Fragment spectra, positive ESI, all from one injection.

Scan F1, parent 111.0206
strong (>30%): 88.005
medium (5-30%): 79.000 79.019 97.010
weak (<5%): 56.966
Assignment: No confident match or formula. Observed at 8.2 min.

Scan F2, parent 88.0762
strong (>30%): 60.045 [C2H6NO+ loss of C2H4] 70.066 [C4H8N+ loss of H2O] 88.076 [precursor]
medium (5-30%): 71.050 [C4H7O+ loss of NH3]
Assignment: Likely formula C4H9NO ([M+H]+, ion C4H10NO+). Observed at 8.3 min.
Chance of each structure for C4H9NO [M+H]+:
- 0.43 N-ethylacetamide, CCNC(C)=O
- 0.06 3-methylazetidin-2-ol, CC1CNC1O
- 0.06 1-methylazetidin-2-ol, CN1CCC1O
- 0.04 2-methylazetidin-2-ol, CC1(O)CCN1
- 0.41 none of these

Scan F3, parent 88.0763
strong (>30%): 60.045 [C2H6NO+ loss of C2H4] 70.066 [C4H8N+ loss of H2O] 88.076 [precursor]
medium (5-30%): 71.050 [C4H7O+ loss of NH3]
Assignment: Likely formula C4H9NO ([M+H]+, ion C4H10NO+). Observed at 8.5 min.
Chance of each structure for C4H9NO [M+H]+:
- 0.43 N-ethylacetamide, CCNC(C)=O
- 0.06 3-methylazetidin-2-ol, CC1CNC1O
- 0.06 1-methylazetidin-2-ol, CN1CCC1O
- 0.04 2-methylazetidin-2-ol, CC1(O)CCN1
- 0.41 none of these

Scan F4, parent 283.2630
strong (>30%): 283.263 [precursor]
medium (5-30%): 57.071 [C4H9+] 67.055 [C5H7+] 69.071 [C5H9+] 81.071 [C6H9+] 83.086 [C6H11+] 95.086 [C7H11+] 97.102 [C7H13+] 109.102 [C8H13+] 121.102 [C9H13+] 123.117 [C9H15+] 135.117 [C10H15+] 149.132 [C11H17+] 213.889 231.900 241.884 259.895
weak (<5%): 55.055 [C4H7+] 61.064 [C3H9O+] 85.102 [C6H13+] 93.070 [C7H9+] 107.087 [C8H11+] 137.967 151.148 [C11H19+] 156.971 163.148 202.876 208.883 218.868 222.010 236.880 247.242 [C18H31+ loss of 2 H2O] 265.254 [C18H33O+ loss of H2O] 267.982
Assignment: The ion is C18H35O2+. Observed at 8.5 min.

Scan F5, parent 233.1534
strong (>30%): 143.086 [C11H11+ loss of C4H10O2] 173.096 [C12H13O+ loss of C3H8O] 187.148 [C14H19+ loss of CH2O2] 215.143 [C15H19O+ loss of H2O]
medium (5-30%): 145.101 [C11H13+ loss of C4H8O2] 155.086 [C12H11+ loss of C3H10O2] 157.101 [C12H13+ loss of C3H8O2] 159.081 [C11H11O+ loss of C4H10O] 172.088 [C12H12O+•] 191.082 194.941 194.950 197.133 [C15H17+ loss of 2 H2O] 209.951 212.951 218.276 233.154 [precursor]
weak (<5%): 52.899 77.980 161.990 174.135
Assignment: The ion is C15H21O2+. Observed at 8.5 min.

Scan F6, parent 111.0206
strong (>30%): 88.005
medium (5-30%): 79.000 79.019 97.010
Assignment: Unknown. Observed at 8.6 min.

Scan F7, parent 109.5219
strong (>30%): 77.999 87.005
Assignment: No annotation. Observed at 8.6 min.

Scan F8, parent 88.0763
strong (>30%): 60.045 [C2H6NO+ loss of C2H4] 70.066 [C4H8N+ loss of H2O] 88.076 [precursor]
medium (5-30%): 71.050 [C4H7O+ loss of NH3]
Assignment: Likely formula C4H9NO ([M+H]+, ion C4H10NO+). Observed at 8.7 min.
Chance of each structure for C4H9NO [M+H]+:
- 0.43 N-ethylacetamide, CCNC(C)=O
- 0.06 3-methylazetidin-2-ol, CC1CNC1O
- 0.06 1-methylazetidin-2-ol, CN1CCC1O
- 0.04 2-methylazetidin-2-ol, CC1(O)CCN1
- 0.41 none of these

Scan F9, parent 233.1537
strong (>30%): 131.086 [C10H11+] 143.086 [C11H11+ loss of C4H10O2] 145.101 [C11H13+ loss of C4H8O2] 159.117 [C12H15+ loss of C3H6O2] 173.096 [C12H13O+ loss of C3H8O] 187.148 [C14H19+ loss of CH2O2] 194.941 215.143 [C15H19O+ loss of H2O] 233.154 [precursor]
medium (5-30%): 57.071 [C4H9+] 95.086 [C7H11+] 105.070 [C8H9+] 119.086 [C9H11+] 147.117 [C11H15+ loss of C4H6O2] 155.086 [C12H11+ loss of C3H10O2] 156.102 159.081 [C11H11O+ loss of C4H10O] 171.117 [C13H15+ loss of C2H6O2] 172.088 [C12H12O+•] 173.133 [C13H17+ loss of C2H4O2] 175.112 [C12H15O+ loss of C3H6O] 182.109 191.081 191.941 196.200 197.133 [C15H17+ loss of 2 H2O] 203.916 209.951 212.952 219.897
weak (<5%): 110.868
Assignment: The ion is C15H21O2+. Observed at 8.7 min.

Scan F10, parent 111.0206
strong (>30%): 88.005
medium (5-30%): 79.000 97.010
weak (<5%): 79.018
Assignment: Not annotated. Observed at 8.8 min.

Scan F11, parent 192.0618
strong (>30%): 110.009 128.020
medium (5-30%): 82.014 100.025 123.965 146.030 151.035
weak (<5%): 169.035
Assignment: Unassigned. Observed at 8.8 min.

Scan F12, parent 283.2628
strong (>30%): 283.263 [precursor]
medium (5-30%): 57.071 [C4H9+] 67.055 [C5H7+] 69.071 [C5H9+] 71.050 [C4H7O+] 81.071 [C6H9+] 83.086 [C6H11+] 95.086 [C7H11+] 97.102 [C7H13+] 107.086 [C8H11+] 109.101 [C8H13+] 123.117 [C9H15+] 135.117 [C10H15+] 213.889 218.868 231.899 236.878 241.884 259.895
weak (<5%): 55.055 [C4H7+] 60.010 71.086 [C5H11+] 93.070 [C7H9+] 93.879 121.101 [C9H13+] 132.868 184.018 208.882 265.253 [C18H33O+ loss of H2O]
Assignment: Likely formula C18H34O2 ([M+H]+, ion C18H35O2+). Observed at 8.8 min.

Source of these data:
Species: Gossypium
Mass spectrometer: Q Exactive
Preparation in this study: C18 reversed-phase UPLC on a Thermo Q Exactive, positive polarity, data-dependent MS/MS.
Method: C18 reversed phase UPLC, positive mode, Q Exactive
Material: cotton leaves
Title: Massive Cotton pos gutcontent faeces
Accession: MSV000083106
